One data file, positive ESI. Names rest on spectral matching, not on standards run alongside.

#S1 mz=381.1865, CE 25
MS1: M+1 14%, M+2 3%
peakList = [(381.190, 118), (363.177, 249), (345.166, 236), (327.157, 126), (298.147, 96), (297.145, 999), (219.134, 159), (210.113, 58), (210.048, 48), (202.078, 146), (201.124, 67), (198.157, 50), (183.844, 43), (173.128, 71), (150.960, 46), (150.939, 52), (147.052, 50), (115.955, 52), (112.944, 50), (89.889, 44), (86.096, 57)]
Likely formula C15H28N2O9 ([M+H]+, ion C15H29N2O9+). Class: Carboxylic acids and derivatives. Confidence 0.95. Retention time: 6.5 min.

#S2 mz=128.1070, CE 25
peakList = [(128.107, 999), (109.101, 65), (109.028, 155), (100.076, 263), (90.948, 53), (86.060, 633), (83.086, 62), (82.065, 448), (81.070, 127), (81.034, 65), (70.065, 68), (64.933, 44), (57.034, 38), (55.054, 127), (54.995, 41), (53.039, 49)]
Ion formula C7H14NO+; adduct and structure open. Confidence 0.99. Retention time: 6.5 min.

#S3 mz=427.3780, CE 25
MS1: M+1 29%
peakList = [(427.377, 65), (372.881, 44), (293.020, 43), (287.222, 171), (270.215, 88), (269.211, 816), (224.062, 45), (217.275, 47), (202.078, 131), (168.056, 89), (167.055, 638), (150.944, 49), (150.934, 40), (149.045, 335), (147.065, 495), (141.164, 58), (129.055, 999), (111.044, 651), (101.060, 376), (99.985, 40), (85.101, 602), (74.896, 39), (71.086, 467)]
Likely formula C26H50O4 ([M+H]+, ion C26H51O4+). Class: Fatty Acyls. Confidence 0.99. Retention time: 6.5 min.
Candidates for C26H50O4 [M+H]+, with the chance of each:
0.21 bis(8-methylnonyl) hexanedioate, CC(C)CCCCCCCOC(=O)CCCCC(=O)OCCCCCCCC(C)C
0.05 didecyl hexanedioate, CCCCCCCCCCOC(=O)CCCCC(=O)OCCCCCCCCCC
0.04 CC(C)CCCC(C)CCOC(=O)CCCCC(=O)OCCC(C)CCCC(C)C (in silico)
0.04 bis(5-methyl-2-propan-2-ylhexyl) hexanedioate, CC(C)CCC(COC(=O)CCCCC(=O)OCC(CCC(C)C)C(C)C)C(C)C
0.04 bis(2-ethyloctyl) hexanedioate, CCCCCCC(CC)COC(=O)CCCCC(=O)OCC(CC)CCCCCC
0.62 not listed

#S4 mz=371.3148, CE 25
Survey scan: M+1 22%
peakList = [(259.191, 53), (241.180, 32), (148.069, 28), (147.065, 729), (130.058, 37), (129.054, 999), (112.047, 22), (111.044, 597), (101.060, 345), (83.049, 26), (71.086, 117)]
Fragment formulas: 259.191 C14H27O4+, 147.065 C6H11O4+, 129.054 C6H9O3+, 111.044 C6H7O2+, 101.060 C5H9O2+, 71.086 C5H11+. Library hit: Di(2-ethylhexyl) adipate; C22H42O4; [M+H]+; CCCCC(CC)COC(=O)CCCCC(=O)OCC(CC)CCCC. (Lipids and lipid-like molecules > Fatty Acyls). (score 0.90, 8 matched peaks). Retention time: 6.5 min.

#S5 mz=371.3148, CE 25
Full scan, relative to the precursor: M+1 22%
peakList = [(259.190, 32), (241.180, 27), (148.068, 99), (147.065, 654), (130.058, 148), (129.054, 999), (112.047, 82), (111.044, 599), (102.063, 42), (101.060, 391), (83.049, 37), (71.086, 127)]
Main product ions: 147.065 C6H11O4+, 129.054 C6H9O3+, 111.044 C6H7O2+. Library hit: Di(2-ethylhexyl) adipate; C22H42O4; [M+H]+; CCCCC(CC)COC(=O)CCCCC(=O)OCC(CC)CCCC. (Lipids and lipid-like molecules > Fatty Acyls). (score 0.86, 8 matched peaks). Retention time: 6.5 min.

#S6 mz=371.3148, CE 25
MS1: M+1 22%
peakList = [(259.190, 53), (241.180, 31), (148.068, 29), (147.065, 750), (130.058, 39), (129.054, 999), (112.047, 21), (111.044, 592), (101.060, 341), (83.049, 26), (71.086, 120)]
Level 2: Di(2-ethylhexyl) adipate | C22H42O4 | [M+H]+ | CCCCC(CC)COC(=O)CCCCC(=O)OCC(CC)CCCC. Class: Lipids and lipid-like molecules / Fatty Acyls. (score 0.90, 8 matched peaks). Retention time: 6.7 min.

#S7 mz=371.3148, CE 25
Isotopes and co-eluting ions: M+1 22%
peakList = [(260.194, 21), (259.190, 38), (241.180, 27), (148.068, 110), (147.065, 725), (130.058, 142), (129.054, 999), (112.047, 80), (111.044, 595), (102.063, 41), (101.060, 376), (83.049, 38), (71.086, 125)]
Main product ions: 147.065 C6H11O4+, 129.054 C6H9O3+, 111.044 C6H7O2+, 101.060 C5H9O2+, 83.049 C5H7O+, 71.086 C5H11+. C22H42O4, seen as [M+H]+. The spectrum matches Di(2-ethylhexyl) adipate, CCCCC(CC)COC(=O)CCCCC(=O)OCC(CC)CCCC (MSI level 2). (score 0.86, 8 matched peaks). Retention time: 6.7 min.

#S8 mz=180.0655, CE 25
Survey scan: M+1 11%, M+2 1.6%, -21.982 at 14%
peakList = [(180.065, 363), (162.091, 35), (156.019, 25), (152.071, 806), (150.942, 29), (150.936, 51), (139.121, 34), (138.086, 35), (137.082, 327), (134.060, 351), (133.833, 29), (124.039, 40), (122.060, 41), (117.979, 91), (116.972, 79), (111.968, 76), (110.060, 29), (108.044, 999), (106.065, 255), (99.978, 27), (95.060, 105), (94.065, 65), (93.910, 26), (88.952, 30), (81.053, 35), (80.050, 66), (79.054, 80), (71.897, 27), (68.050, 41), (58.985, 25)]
Ion formula C9H10NO3+; adduct and structure open. Confidence 1.00. Retention time: 6.7 min.
Candidates, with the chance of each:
0.13 2-[2-formyl-5-(hydroxymethyl)pyrrol-1-yl]propanoic acid, CC(C(=O)O)n1c(C=O)ccc1CO as [M+H-H2O]+ (in silico)
0.11 CC1C(=O)OCc2ccc(C=O)n21 as [M+H]+
0.76 not listed

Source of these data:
Species: Homo sapiens
Acquired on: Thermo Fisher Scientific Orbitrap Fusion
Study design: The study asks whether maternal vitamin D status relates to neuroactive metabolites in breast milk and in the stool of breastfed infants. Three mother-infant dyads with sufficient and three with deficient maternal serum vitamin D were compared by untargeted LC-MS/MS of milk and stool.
Extract: methanol
Material: infant stool
Clinical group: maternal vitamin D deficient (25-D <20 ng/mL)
Sample: vitamin d status: Low; sample source: Infant Stool MS Ionization
Project: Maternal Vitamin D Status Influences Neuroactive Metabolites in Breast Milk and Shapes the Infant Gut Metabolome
